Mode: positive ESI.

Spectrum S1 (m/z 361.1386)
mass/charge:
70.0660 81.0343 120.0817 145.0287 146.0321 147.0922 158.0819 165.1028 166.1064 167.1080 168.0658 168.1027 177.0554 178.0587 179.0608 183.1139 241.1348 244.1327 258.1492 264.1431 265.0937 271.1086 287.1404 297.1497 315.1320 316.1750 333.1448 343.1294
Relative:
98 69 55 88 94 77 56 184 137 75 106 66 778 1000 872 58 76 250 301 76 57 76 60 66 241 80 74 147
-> Level 4: C18H20N2O6 | [M+H]+. tR 10.3 min.

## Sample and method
Source given for the study: cereal vinegar sediment (food)
Mass spectrometer: Q Exactive HF-X
Method: positive mode, HSS T3, Q Exactive HF-X
Material: cereal vinegar sediment
Extract: 80% methanol
Project: LC-MS raw data for cereal vinegar sediments
Keywords: cereal vinegar sediment, LC-MS
